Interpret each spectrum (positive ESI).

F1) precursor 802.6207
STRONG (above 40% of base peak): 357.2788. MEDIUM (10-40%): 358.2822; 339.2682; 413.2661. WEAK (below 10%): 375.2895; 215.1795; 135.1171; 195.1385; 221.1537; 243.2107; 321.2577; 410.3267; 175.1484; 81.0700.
Ion formula C48H84NO8+; adduct and structure open. Another ion of the same compound would help confirm this. Estimated probability 0.95. RT = 5.0 min.
Peaks: 410.3267 C24H44NO4+; 375.2895 C24H39O3+; 357.2788 C24H37O2+; 339.2682 C24H35O+; 321.2577 C24H33+; 243.2107 C18H27+; 221.1537 C14H21O2+; 215.1795 C16H23+; 195.1385 C12H19O2+; 175.1484 C13H19+; 135.1171 C10H15+; 81.0700 C6H9+

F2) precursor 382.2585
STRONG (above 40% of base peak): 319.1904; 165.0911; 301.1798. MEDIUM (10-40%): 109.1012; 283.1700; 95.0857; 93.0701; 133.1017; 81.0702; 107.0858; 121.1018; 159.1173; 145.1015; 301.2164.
Likely formula C21H32O5 ([M+NH4]+, ion C21H36NO5+). Estimated probability 0.94. RT = 4.3 min.
Peaks: 319.1904 C19H27O4+; 301.2164 C20H29O2+; 301.1798 C19H25O3+; 283.1700 C19H23O2+; 165.0911 C10H13O2+; 159.1173 C12H15+; 145.1015 C11H13+; 133.1017 C10H13+; 121.1018 C9H13+; 109.1012 C8H13+; 107.0858 C8H11+; 95.0857 C7H11+; 93.0701 C7H9+; 81.0702 C6H9+

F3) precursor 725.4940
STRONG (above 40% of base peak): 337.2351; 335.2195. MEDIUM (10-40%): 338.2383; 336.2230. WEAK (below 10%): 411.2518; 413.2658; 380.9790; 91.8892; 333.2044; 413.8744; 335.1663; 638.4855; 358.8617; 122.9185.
No annotation. RT = 4.7 min

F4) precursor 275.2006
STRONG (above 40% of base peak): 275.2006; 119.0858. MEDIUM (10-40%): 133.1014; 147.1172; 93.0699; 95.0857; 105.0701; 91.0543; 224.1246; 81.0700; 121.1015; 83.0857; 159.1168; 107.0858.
Ion formula C18H27O2+; adduct and structure open. Class: Fatty Acyls. Estimated probability 1.00. RT = 4.6 min.
Peaks: 275.2006 precursor; 159.1168 C12H15+; 147.1172 C11H15+; 133.1014 C10H13+; 121.1015 C9H13+; 119.0858 C9H11+; 107.0858 C8H11+; 105.0701 C8H9+; 95.0857 C7H11+; 93.0699 C7H9+; 91.0543 C7H7+; 83.0857 C6H11+; 81.0700 C6H9+

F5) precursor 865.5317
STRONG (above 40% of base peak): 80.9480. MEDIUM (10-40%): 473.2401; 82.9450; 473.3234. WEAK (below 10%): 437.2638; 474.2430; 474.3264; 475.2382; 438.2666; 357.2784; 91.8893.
No confident match or formula. RT = 5.0 min

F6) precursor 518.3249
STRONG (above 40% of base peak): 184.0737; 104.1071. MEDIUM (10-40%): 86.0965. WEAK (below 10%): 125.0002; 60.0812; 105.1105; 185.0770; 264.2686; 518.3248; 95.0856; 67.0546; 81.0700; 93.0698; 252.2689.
lysophosphatidylcholine; LPC 18:3; C26H48NO7P; [M+H]+. RT = 4.9 min.
Peaks: 518.3248 precursor; 184.0737 C5H15NO4P+; 125.0002 C2H6O4P+; 104.1071 C5H14NO+; 86.0965 C5H12N+; 60.0812 C3H10N+

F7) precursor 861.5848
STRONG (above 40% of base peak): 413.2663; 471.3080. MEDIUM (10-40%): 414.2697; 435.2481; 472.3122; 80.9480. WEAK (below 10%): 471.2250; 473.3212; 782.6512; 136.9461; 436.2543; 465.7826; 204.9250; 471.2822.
Not annotated. RT = 4.7 min

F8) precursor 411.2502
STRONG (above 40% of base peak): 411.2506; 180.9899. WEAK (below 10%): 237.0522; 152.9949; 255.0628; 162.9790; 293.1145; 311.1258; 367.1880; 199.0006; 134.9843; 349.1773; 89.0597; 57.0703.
Likely formula C24H36O4 ([M+Na]+, ion C24H36NaO4+). Class: Steroids and steroid derivatives. Another ion of the same compound would help confirm this. Estimated probability 0.90. RT = 4.8 min.
Peaks: 411.2506 precursor; 367.1880 C21H28NaO4+; 311.1258 C17H20NaO4+; 255.0628 C13H12NaO4+

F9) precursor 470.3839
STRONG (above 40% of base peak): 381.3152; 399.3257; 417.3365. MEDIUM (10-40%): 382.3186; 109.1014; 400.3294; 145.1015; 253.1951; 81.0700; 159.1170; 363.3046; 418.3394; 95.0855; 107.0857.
Likely formula C27H48O5 ([M+NH4]+, ion C27H52NO5+). Class: Steroids and steroid derivatives. Estimated probability 0.99. RT = 4.3 min.
Possible structures for C27H48O5 [M+NH4]+ (probability): 0.14 5beta-Bufol, CC(CCCC(C)(O)CO)C1CCC2C3C(O)CC4CC(O)CCC4(C)C3CC(O)C12C; 0.08 5b-Cholestane-3a,7a,12a,24,25-pentol, CC(CCC(O)C(C)(C)O)C1CCC2C3C(O)CC4CC(O)CCC4(C)C3CC(O)C12C; 0.05 5b-Cholestane-3a,7a,12a,23R,25-pentol, CC(CC(O)CC(C)(C)O)C1CCC2C3C(O)CC4CC(O)CCC4(C)C3CC(O)C12C; 0.04 5beta-cholestane-3alpha,7alpha,12alpha,24,26-pentol, CC(CO)C(O)CCC(C)C1CCC2C3C(O)CC4CC(O)CCC4(C)C3CC(O)C12C; 0.69 something else
Peaks: 417.3365 C27H45O3+; 399.3257 C27H43O2+; 381.3152 C27H41O+; 253.1951 C19H25+; 159.1170 C12H15+; 145.1015 C11H13+; 109.1014 C8H13+; 107.0857 C8H11+; 95.0855 C7H11+; 81.0700 C6H9+

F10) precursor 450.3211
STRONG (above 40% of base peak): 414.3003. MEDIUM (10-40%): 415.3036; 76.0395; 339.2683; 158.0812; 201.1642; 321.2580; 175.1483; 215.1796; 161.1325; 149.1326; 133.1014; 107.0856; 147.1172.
Level 2: Glycoursodeoxycholic acid | C26H43NO5 | [M+H]+ | CC(CCC(=O)NCC(=O)O)C1CCC2C3C(O)CC4CC(O)CCC4(C)C3CCC12C. RT = 4.3 min.
Peaks: 414.3003 C26H40NO3+; 339.2683 C24H35O+; 321.2580 C24H33+; 215.1796 C16H23+; 201.1642 C15H21+; 175.1483 C13H19+; 161.1325 C12H17+; 158.0812 C7H12NO3+; 149.1326 C11H17+; 147.1172 C11H15+; 133.1014 C10H13+; 107.0856 C8H11+; 76.0395 C2H6NO2+

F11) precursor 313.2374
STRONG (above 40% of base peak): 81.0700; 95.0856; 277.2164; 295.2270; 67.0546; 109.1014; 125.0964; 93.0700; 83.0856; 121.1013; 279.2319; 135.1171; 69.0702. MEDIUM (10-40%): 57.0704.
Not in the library, but it fragments like FA 18:2;O offset by +15.9949 = +O. 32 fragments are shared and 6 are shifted. That gives C18H32O4 ([M+H]+). Reads as an extra oxygen (hydroxylated or oxidized form). The scaffold is a hypothesis. RT = 4.9 min.
Peaks: 295.2270 C18H31O3+; 277.2164 C18H29O2+; 135.1171 C10H15+; 125.0964 C8H13O+; 121.1013 C9H13+; 109.1014 C8H13+; 95.0856 C7H11+; 93.0700 C7H9+; 83.0856 C6H11+; 81.0700 C6H9+; 69.0702 C5H9+; 67.0546 C5H7+; 57.0704 C4H9+

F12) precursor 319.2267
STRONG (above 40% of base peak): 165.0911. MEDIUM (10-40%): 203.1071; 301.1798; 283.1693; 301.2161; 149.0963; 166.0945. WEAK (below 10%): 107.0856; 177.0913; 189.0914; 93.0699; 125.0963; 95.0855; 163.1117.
Ion formula C20H31O3+; adduct and structure open. Estimated probability 0.99. RT = 4.3 min.
Peaks: 301.2161 C20H29O2+; 203.1071 C13H15O2+; 189.0914 C12H13O2+; 177.0913 C11H13O2+; 165.0911 C10H13O2+; 163.1117 C11H15O+; 149.0963 C10H13O+; 125.0963 C8H13O+; 107.0856 C8H11+; 95.0855 C7H11+; 93.0699 C7H9+

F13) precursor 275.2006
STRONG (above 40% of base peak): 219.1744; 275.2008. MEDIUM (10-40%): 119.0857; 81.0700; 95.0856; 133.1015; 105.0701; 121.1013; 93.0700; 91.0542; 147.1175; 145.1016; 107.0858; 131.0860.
Ion formula C18H27O2+; adduct and structure open. Estimated probability 1.00. RT = 5.3 min.
Peaks: 275.2008 precursor; 219.1744 C15H23O+; 147.1175 C11H15+; 145.1016 C11H13+; 133.1015 C10H13+; 131.0860 C10H11+; 121.1013 C9H13+; 119.0857 C9H11+; 107.0858 C8H11+; 105.0701 C8H9+; 95.0856 C7H11+; 93.0700 C7H9+; 91.0542 C7H7+; 81.0700 C6H9+

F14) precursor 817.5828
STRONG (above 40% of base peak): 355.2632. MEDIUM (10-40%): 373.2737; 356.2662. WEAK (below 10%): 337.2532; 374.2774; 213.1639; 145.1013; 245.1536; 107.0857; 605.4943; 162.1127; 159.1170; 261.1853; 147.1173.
Ion formula C48H81O10+; adduct and structure open. Estimated probability 1.00. RT = 4.3 min.
Possible structures for C24H40O5 [2M+H]+ (probability): 0.30 cholic acid, CC(CCC(=O)O)C1CCC2C3C(O)CC4CC(O)CCC4(C)C3CC(O)C12C; 0.70 something else
Peaks: 605.4943 C41H65O3+; 373.2737 C24H37O3+; 355.2632 C24H35O2+; 337.2532 C24H33O+; 245.1536 C16H21O2+; 213.1639 C16H21+; 159.1170 C12H15+; 145.1013 C11H13+; 107.0857 C8H11+

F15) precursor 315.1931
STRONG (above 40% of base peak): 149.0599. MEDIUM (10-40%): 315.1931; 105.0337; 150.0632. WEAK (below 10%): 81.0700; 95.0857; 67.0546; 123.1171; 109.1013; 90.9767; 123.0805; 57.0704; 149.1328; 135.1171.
Ion formula C18H28NaO3+; adduct and structure open. Another ion of the same compound would help confirm this. Estimated probability 0.97. RT = 5.3 min.
Peaks: 315.1931 precursor; 149.0599 C9H9O2+; 105.0337 C7H5O+; 95.0857 C7H11+; 81.0700 C6H9+

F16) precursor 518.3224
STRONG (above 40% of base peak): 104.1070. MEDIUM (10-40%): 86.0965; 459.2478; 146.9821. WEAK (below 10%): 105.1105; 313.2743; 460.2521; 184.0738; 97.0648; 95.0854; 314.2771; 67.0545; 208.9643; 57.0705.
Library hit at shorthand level: LPC 16:0 | C24H50NO7P | [M+Na]+. Branching and the place of the chain on the backbone are not determined. Compound class: lysophosphatidylcholine. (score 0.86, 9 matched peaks). RT = 5.3 min.
Peaks: 459.2478 C21H41NaO7P+; 313.2743 C19H37O3+; 146.9821 C2H5NaO4P+; 104.1070 C5H14NO+; 95.0854 C7H11+; 86.0965 C5H12N+; 57.0705 C4H9+

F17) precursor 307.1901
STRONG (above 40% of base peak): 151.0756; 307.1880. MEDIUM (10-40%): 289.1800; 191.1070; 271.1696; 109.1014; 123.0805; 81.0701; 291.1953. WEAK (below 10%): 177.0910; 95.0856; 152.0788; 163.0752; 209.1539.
Ion formula C18H27O4+; adduct and structure open. Estimated probability 1.00. RT = 4.5 min.
Peaks: 307.1880 precursor; 289.1800 C18H25O3+; 271.1696 C18H23O2+; 209.1539 C13H21O2+; 191.1070 C12H15O2+; 177.0910 C11H13O2+; 163.0752 C10H11O2+; 151.0756 C9H11O2+; 123.0805 C8H11O+; 109.1014 C8H13+; 95.0856 C7H11+; 81.0701 C6H9+

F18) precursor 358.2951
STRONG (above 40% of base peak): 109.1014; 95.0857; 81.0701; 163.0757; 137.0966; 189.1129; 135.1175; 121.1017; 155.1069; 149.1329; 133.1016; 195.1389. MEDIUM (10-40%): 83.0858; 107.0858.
Ion formula C20H40NO4+; adduct and structure open. Estimated probability 0.93. RT = 4.8 min.
Peaks: 195.1389 C12H19O2+; 189.1129 C9H17O4+; 163.0757 C10H11O2+; 155.1069 C9H15O2+; 149.1329 C11H17+; 137.0966 C9H13O+; 135.1175 C10H15+; 133.1016 C10H13+; 121.1017 C9H13+; 109.1014 C8H13+; 107.0858 C8H11+; 95.0857 C7H11+; 83.0858 C6H11+; 81.0701 C6H9+

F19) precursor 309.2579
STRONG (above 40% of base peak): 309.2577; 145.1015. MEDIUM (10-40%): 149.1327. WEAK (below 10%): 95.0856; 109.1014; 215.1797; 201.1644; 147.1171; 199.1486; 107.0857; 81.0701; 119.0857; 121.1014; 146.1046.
Ion formula C23H33+; adduct and structure open. Possibly formed in the source. Estimated probability 0.98. RT = 4.7 min.
Peaks: 309.2577 precursor; 215.1797 C16H23+; 201.1644 C15H21+; 199.1486 C15H19+; 149.1327 C11H17+; 147.1171 C11H15+; 145.1015 C11H13+; 121.1014 C9H13+; 119.0857 C9H11+; 109.1014 C8H13+; 107.0857 C8H11+; 95.0856 C7H11+; 81.0701 C6H9+

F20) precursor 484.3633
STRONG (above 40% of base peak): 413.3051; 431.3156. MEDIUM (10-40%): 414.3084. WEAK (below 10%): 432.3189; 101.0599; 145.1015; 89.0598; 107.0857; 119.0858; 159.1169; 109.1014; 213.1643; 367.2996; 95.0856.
Level 3: related to the [M+NH4]+ ion of trihydroxycholestanoic acid, CC(CCCC(C)C1CCC2C3C(O)CC4CC(O)CCC4(C)C3CC(O)C12C)C(=O)O, with +O (+15.9949 Da). 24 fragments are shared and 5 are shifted. Formula C27H46O6, [M+NH4]+. Likely change: an extra oxygen (hydroxylated or oxidized form). The formula is firmer than the structure. RT = 4.5 min.
Peaks: 431.3156 C27H43O4+; 413.3051 C27H41O3+; 213.1643 C16H21+; 159.1169 C12H15+; 145.1015 C11H13+; 119.0858 C9H11+; 109.1014 C8H13+; 107.0857 C8H11+; 95.0856 C7H11+

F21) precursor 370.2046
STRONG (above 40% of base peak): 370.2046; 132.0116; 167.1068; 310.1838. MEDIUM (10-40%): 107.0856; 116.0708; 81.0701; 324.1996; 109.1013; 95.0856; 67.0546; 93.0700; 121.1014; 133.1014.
Likely formula C19H31NO4S ([M+H]+, ion C19H32NO4S+). Class: Carboxylic acids and derivatives. Estimated probability 0.83. RT = 4.4 min.
Peaks: 370.2046 precursor; 324.1996 C18H30NO2S+; 310.1838 C17H28NO2S+; 167.1068 C10H15O2+; 133.1014 C10H13+; 132.0116 C4H6NO2S+; 121.1014 C9H13+; 116.0708 C5H10NO2+; 109.1013 C8H13+; 107.0856 C8H11+; 95.0856 C7H11+; 93.0700 C7H9+; 81.0701 C6H9+; 67.0546 C5H7+

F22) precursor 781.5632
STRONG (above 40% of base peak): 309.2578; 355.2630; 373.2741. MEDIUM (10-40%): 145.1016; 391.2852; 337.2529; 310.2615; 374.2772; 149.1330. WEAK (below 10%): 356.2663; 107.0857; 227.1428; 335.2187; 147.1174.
Ion formula C48H77O8+; adduct and structure open. Class: Steroids and steroid derivatives. Estimated probability 1.00. RT = 4.7 min.
Peaks: 391.2852 C24H39O4+; 373.2741 C24H37O3+; 355.2630 C24H35O2+; 337.2529 C24H33O+; 309.2578 C23H33+; 227.1428 C16H19O+; 149.1330 C11H17+; 147.1174 C11H15+; 145.1016 C11H13+; 107.0857 C8H11+

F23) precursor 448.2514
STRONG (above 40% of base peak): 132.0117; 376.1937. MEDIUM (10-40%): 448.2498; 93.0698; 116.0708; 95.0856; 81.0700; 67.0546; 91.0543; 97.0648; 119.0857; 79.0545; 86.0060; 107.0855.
Formula C25H37NO4S ([M+H]+), rings plus double bonds: 8. No structure assigned. RT = 4.9 min.
Peaks: 448.2498 precursor; 376.1937 C21H30NO3S+; 132.0117 C4H6NO2S+; 119.0857 C9H11+; 116.0708 C5H10NO2+; 107.0855 C8H11+; 97.0648 C6H9O+; 95.0856 C7H11+; 93.0698 C7H9+; 91.0543 C7H7+; 86.0060 C3H4NS+; 81.0700 C6H9+; 79.0545 C6H7+; 67.0546 C5H7+

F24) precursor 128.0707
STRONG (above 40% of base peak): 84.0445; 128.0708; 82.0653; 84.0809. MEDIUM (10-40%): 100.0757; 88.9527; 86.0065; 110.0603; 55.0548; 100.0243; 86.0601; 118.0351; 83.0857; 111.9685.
Ion formula C6H10NO2+; adduct and structure open. Estimated probability 1.00. RT = 5.2 min.
Possible structures for C6H11NO3 [M+H-H2O]+ (probability): 0.07 Allysine, NC(CCCC=O)C(=O)O; 0.04 5-oxo-norleucine, CC(=O)CCC(N)C(=O)O; 0.04 4-amino-5-oxohexanoic acid, CC(=O)C(N)CCC(=O)O; 0.85 something else
Peaks: 128.0708 precursor; 110.0603 C6H8NO+; 100.0757 C5H10NO+; 86.0601 C4H8NO+; 84.0809 C5H10N+; 84.0445 C4H6NO+; 82.0653 C5H8N+; 55.0548 C4H7+

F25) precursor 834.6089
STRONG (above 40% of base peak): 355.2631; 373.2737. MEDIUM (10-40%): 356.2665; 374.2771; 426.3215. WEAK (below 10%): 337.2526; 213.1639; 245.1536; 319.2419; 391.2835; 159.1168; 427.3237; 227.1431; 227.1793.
Ion formula C48H84NO10+; adduct and structure open. Estimated probability 0.95. RT = 4.3 min.
Peaks: 426.3215 C24H44NO5+; 373.2737 C24H37O3+; 355.2631 C24H35O2+; 337.2526 C24H33O+; 245.1536 C16H21O2+; 213.1639 C16H21+

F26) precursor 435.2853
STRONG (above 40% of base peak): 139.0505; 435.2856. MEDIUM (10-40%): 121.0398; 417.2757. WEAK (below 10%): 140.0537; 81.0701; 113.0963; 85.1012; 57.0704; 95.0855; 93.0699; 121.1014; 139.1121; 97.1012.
Ion formula C24H39N2O5+; adduct and structure open. Estimated probability 0.97. RT = 4.3 min.
Peaks: 435.2856 precursor; 417.2757 C24H37N2O4+; 139.1121 C9H15O+; 139.0505 C6H7N2O2+; 121.1014 C9H13+; 121.0398 C6H5N2O+; 113.0963 C7H13O+; 97.1012 C7H13+; 95.0855 C7H11+; 93.0699 C7H9+; 85.1012 C6H13+; 81.0701 C6H9+; 57.0704 C4H9+

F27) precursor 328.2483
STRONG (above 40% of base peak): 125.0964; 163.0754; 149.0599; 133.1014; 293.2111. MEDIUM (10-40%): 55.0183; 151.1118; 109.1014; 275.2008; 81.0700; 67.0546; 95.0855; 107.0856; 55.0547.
Ion formula C18H34NO4+; adduct and structure open. Estimated probability 1.00. RT = 5.3 min.
Peaks: 293.2111 C18H29O3+; 275.2008 C18H27O2+; 163.0754 C10H11O2+; 151.1118 C10H15O+; 149.0599 C9H9O2+; 133.1014 C10H13+; 125.0964 C8H13O+; 109.1014 C8H13+; 107.0856 C8H11+; 95.0855 C7H11+; 81.0700 C6H9+; 67.0546 C5H7+; 55.0547 C4H7+; 55.0183 C3H3O+

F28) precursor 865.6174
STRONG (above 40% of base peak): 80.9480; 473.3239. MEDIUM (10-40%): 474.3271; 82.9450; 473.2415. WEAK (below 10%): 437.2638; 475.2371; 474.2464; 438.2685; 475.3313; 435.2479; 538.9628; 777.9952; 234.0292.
No confident match or formula. RT = 5.0 min

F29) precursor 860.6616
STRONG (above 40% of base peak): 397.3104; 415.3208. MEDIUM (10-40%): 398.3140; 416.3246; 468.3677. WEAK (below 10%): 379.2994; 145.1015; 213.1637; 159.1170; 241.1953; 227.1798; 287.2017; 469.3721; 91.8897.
Unassigned. RT = 5.0 min

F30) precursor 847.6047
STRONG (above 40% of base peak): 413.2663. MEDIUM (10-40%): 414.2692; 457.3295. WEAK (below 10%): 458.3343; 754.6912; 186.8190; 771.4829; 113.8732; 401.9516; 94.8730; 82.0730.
Not annotated. RT = 4.7 min

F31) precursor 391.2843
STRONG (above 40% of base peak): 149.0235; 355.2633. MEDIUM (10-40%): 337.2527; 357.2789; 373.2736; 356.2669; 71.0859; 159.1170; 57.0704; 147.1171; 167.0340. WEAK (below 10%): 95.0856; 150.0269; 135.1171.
Ion formula C24H39O4+; adduct and structure open. Class: Steroids and steroid derivatives. Estimated probability 1.00. RT = 4.6 min.
Peaks: 373.2736 C24H37O3+; 355.2633 C24H35O2+; 337.2527 C24H33O+; 167.0340 C8H7O4+; 159.1170 C12H15+; 149.0235 C8H5O3+; 147.1171 C11H15+; 135.1171 C10H15+; 95.0856 C7H11+; 71.0859 C5H11+; 57.0704 C4H9+

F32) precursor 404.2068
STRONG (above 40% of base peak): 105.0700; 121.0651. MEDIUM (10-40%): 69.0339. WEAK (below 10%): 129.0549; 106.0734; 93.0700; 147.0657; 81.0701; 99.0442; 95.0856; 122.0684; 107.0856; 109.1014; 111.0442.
Likely formula C22H26O6 ([M+NH4]+, ion C22H30NO6+). Estimated probability 0.94. RT = 4.4 min.
Possible structures for C22H26O6 [M+NH4]+ (probability): 0.47 Cc1ccc(C2OC3COC(c4ccc(C)cc4)OC3C(C(O)CO)O2)cc1; 0.09 Cc1ccc(C2OCC(C(O)C(O)C3COC(c4ccc(C)cc4)O3)O2)cc1; 0.04 Cc1ccccc1C1OC2COC(c3ccccc3C)OC2C(C(O)CO)O1; 0.03 Cc1ccc(C2OCC(C3OC(c4ccc(C)cc4)OC3C(O)CO)O2)cc1; 0.37 something else
Peaks: 147.0657 C6H11O4+; 129.0549 C6H9O3+; 121.0651 C8H9O+; 109.1014 C8H13+; 107.0856 C8H11+; 105.0700 C8H9+; 99.0442 C5H7O2+; 95.0856 C7H11+; 93.0700 C7H9+; 81.0701 C6H9+; 69.0339 C4H5O+

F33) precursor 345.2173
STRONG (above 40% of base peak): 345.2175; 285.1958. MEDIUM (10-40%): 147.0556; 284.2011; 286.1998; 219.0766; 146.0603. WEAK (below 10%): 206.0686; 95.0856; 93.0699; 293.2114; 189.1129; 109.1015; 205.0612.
Likely formula C20H28N2O3 ([M+H]+, ion C20H29N2O3+). Estimated probability 0.80. RT = 4.4 min.
Peaks: 345.2175 precursor; 285.1958 C18H25N2O+; 284.2011 C19H26NO+; 219.0766 C11H11N2O3+; 206.0686 C10H10N2O3+•; 205.0612 C10H9N2O3+; 147.0556 C8H7N2O+; 146.0603 C9H8NO+; 109.1015 C8H13+; 95.0856 C7H11+; 93.0699 C7H9+
